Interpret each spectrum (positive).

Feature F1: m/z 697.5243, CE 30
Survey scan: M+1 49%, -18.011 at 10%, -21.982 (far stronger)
514.4592;1000 "C32H61NNaO2+ loss of C5H14NO4P"
638.4490;635
86.0969;370 "C5H12N+"
146.9821;340 "C2H5NaO4P+"
59.0613;131 "C2H7N2+"
92.1048;100
126.8606;65
53.0135;63 "C2HN2+"
What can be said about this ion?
Lipid SM 32:1;O2 (C37H75N2O6P, [M+Na]+); chains and positions are not fixed. RT 2.7 min.

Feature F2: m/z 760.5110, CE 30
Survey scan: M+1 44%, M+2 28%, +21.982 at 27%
184.0731;1000
575.5009;383
718.8948;189
238.2997;153
290.2502;153
370.3620;149
95.0863;136 "C7H11+"
56.9873;121
Which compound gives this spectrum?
phosphatidylserine; PS 34:2; C40H74NO10P; [M+H]+. RT 2.7 min.

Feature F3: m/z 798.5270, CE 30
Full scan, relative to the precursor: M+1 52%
327.2894;1000 "C20H39O3+"
613.5198;843 "C40H69O4+ loss of C3H8NO6P"
184.0732;668
95.0861;520 "C7H11+"
92.1039;315
81.0706;312 "C6H9+"
91.0549;299 "C7H7+"
67.0550;296 "C5H7+"
109.1015;267 "C8H13+"
57.0707;266 "C4H9+"
71.0862;258 "C5H11+"
85.1018;257 "C6H13+"
119.0858;208 "C9H11+"
93.0701;186 "C7H9+"
105.0703;180 "C8H9+"
121.1015;155 "C9H13+"
83.0861;136 "C6H11+"
203.1799;134 "C15H23+"
Identity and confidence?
[M+H]+ of PS 37:4, C43H76NO10P (rule-based lipid annotation). RT 2.7 min.

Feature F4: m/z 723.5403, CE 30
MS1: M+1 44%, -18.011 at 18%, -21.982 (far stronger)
540.4750;1000 "C34H63NNaO2+ loss of C5H14NO4P"
59.0612;729 "C2H7N2+"
664.4662;384
146.9816;239 "C2H5NaO4P+"
86.0970;211 "C5H12N+"
92.1024;133
723.5331;77
95.0859;70 "C7H11+"
702.4987;66
279.1955;66 "C17H27O3+"
60.0529;65
432.7924;51
146.9714;47
143.8575;46
88.9859;45
54.0375;42
Identity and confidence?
Lipid SM 34:2;O2 (C39H77N2O6P, [M+Na]+); chains and positions are not fixed. RT 2.7 min.

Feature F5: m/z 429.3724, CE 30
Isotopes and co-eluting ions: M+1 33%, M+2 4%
165.0909;1000 "C10H13O2+"
429.3726;290 "precursor"
163.1120;203 "C11H15O+"
191.1065;147 "C12H15O2+"
71.0863;136 "C5H11+"
57.0707;133 "C4H9+"
205.1225;129 "C13H17O2+"
177.0908;112 "C11H13O2+"
149.0965;91 "C10H13O+"
59.0612;86
219.1377;83 "C14H19O2+"
85.1018;67 "C6H13+"
175.1119;66 "C12H15O+"
95.0860;59 "C7H11+"
109.1017;47 "C8H13+"
69.0705;46 "C5H9+"
92.1052;45
189.1273;41 "C13H17O+"
What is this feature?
Composition C29H49O2+; not identified further. Likely class: Prenol lipids. RT 2.8 min.
Structure candidates, most likely first: Cc1c(C)c2c(c(C)c1O)C=CC(C)(CCCC(C)CCCC(C)CCCC(C)C)O2 as [M+H]+ 0.12; Tocopherylquinone, CC1=C(C)C(=O)C(CCC(C)(O)CCCC(C)CCCC(C)CCCC(C)C)=C(C)C1=O as [M+H-H2O]+ 0.09; Cc1c(C)c2c(c(C)c1O)CCC(C)(CCCC(C)CCCC(C)CCCC(C)(C)O)O2 as [M+H-H2O]+ 0.04; 13-hydroxy-alpha-tocopherol, Cc1c(C)c2c(c(C)c1O)CCC(C)(CCCC(C)CCCC(C)CCCC(C)CO)O2 as [M+H-H2O]+ 0.03; something else 0.72

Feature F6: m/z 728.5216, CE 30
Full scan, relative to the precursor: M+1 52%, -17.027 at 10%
184.0732;1000 "C5H15NO4P+"
86.0968;68 "C5H12N+"
327.9766;42
330.3593;37
130.9790;35
What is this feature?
Fragments are those of a phosphatidylcholine. Mass fits PC 32:3, C40H74NO8P, as [M+H]+. RT 2.8 min.

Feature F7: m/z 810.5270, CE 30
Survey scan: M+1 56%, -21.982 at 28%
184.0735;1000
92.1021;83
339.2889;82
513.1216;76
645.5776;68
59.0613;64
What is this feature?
Composition C42H78NNaO10P+; not identified further. Likely class: Glycerophospholipids. This ion alone may not settle the call. RT 2.8 min.

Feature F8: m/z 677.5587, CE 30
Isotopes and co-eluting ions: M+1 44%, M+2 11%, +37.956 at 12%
184.0732;1000 "C5H15NO4P+"
92.1059;76
92.0999;76
59.0612;68 "C2H7N2+"
86.0969;67 "C5H12N+"
125.0004;42 "C2H6O4P+"
473.3599;41
508.7858;36
201.0479;36
280.0068;32
169.1360;31
Annotation?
SM 32:0;O2, C37H77N2O6P, [M+H]+; sphingomyelin by its class-specific fragments. RT 2.8 min.

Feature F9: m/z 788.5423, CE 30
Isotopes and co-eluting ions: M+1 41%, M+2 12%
184.0732;1000
603.5341;397 "C39H71O4+ loss of C3H8NO6P"
95.0860;150 "C7H11+"
81.0705;130 "C6H9+"
92.1045;109
67.0550;97 "C5H7+"
109.1012;84 "C8H13+"
57.0707;60 "C4H9+"
71.0862;58 "C5H11+"
83.0862;57 "C6H11+"
85.1018;50 "C6H13+"
123.1168;49 "C9H15+"
86.0970;46
263.2359;40
107.0859;40
111.1173;36
97.1015;34
69.0707;34
Identity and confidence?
Level 3: PS 36:2 | C42H78NO10P | [M+H]+. RT 2.8 min.

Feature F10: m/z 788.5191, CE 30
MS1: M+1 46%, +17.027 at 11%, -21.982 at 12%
184.0732;1000 "C5H15NO4P+"
67.0550;227 "C5H7+"
647.5049;212 "C43H67O4+ loss of C2H8NO4P"
81.0707;196 "C6H9+"
361.2742;194 "C23H37O3+"
119.0860;188 "C9H11+"
95.0860;188 "C7H11+"
79.0550;183 "C6H7+"
91.0547;168 "C7H7+"
105.0703;151 "C8H9+"
133.1012;134 "C10H13+"
93.0705;122 "C7H9+"
203.1797;110 "C15H23+"
107.0859;96 "C8H11+"
131.0857;87 "C10H11+"
121.1013;86 "C9H13+"
117.0699;71 "C9H9+"
109.1017;63 "C8H13+"
What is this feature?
Composition C45H75NO8P+; not identified further. Likely class: Glycerophospholipids. RT 2.9 min.

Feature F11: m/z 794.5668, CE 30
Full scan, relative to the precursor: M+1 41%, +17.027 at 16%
184.0732;1000 "C5H15NO4P+"
86.0970;111 "C5H12N+"
124.9996;32
What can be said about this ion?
Composition C45H81NO8P+; not identified further. RT 2.9 min.

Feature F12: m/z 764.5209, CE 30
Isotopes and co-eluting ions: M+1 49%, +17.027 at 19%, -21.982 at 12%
184.0732;1000 "C5H15NO4P+"
623.5033;488
337.2737;349 "C21H37O3+"
95.0860;288 "C7H11+"
81.0705;238 "C6H9+"
67.0551;190 "C5H7+"
91.0549;152 "C7H7+"
109.1013;149 "C8H13+"
93.0703;144 "C7H9+"
121.1013;129 "C9H13+"
119.0858;123 "C9H11+"
79.0549;120 "C6H7+"
105.0701;106 "C8H9+"
69.0706;102 "C5H9+"
133.1012;101 "C10H13+"
107.0859;93 "C8H11+"
83.0861;88 "C6H11+"
203.1792;71 "C15H23+"
What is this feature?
Composition C43H75NO8P+; not identified further. Likely class: Glycerophospholipids. RT 2.9 min.

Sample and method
Organism: Homo sapiens
Instrument: Thermo Q Exactive Orbitrap
Study design: Human CD34+ derived erythroid cells were CRISPR edited to delete GLUT1 (SLC2A1) or given a non-targeting guide, then differentiated into reticulocytes. Metabolomics and lipidomics were run to find metabolic changes from GLUT1 absence.
Extract: MeOH:MeCN:H2O (5:3:2)
Method: lipidomics, positive mode
Material: cultured CD34+-derived reticulocytes
Study: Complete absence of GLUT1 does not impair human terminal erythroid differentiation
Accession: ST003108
